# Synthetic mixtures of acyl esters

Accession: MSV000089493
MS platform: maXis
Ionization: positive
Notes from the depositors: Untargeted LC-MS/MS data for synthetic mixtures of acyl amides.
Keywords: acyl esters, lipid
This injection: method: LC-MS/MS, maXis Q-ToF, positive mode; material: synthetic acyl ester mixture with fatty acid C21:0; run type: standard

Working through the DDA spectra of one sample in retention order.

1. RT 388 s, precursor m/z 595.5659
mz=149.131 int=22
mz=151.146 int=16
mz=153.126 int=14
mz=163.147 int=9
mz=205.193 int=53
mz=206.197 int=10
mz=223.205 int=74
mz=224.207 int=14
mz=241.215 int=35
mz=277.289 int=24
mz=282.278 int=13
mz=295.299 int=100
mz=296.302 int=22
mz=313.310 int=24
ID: Composition C38H75O4+; not identified further. Class: Fatty Acyls.
Annotated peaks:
  153.126 C10H17O+
  223.205 C15H27O+
  241.215 C15H29O2+
  277.289 C20H37+
  295.299 C20H39O+
  313.310 C20H41O2+

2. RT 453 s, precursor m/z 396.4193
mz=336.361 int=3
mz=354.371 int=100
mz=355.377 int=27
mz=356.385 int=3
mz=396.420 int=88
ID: Composition C26H54NO+; not identified further.
Annotated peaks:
  354.371 C23H48NO+
  396.420 C26H54NO+ (precursor)

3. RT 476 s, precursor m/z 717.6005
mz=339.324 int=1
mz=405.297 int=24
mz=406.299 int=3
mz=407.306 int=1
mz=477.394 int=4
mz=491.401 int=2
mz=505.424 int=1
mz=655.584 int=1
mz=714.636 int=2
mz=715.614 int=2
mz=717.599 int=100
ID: Tentative composition C43H82NaO6+.
Annotated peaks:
  339.324 C22H43O2+
  405.297 C23H42NaO4+
  477.394 C30H53O4+
  655.584 C40H79O6+
  717.599 C43H82NaO6+ (precursor)

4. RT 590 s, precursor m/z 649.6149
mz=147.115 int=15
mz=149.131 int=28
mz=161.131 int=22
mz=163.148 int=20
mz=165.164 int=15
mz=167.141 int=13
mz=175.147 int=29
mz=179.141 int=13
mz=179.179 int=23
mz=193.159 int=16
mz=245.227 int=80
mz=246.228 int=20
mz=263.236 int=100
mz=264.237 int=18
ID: Composition C42H81O4+; not identified further. Class: Fatty Acyls.
Annotated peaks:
  163.148 C12H19+
  165.164 C12H21+
  175.147 C13H19+
  179.179 C13H23+
  245.227 C18H29+
  263.236 C18H31O+

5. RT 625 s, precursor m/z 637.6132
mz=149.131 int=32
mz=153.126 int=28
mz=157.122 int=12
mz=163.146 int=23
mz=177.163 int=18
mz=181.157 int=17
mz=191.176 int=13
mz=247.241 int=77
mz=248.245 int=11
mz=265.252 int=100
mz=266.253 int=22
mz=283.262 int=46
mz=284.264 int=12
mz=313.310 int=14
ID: Composition C41H81O4+; not identified further. Class: Fatty Acyls.
Annotated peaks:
  157.122 C9H17O2+
  177.163 C13H21+
  247.241 C18H31+
  265.252 C18H33O+
  283.262 C18H35O2+
  313.310 C20H41O2+
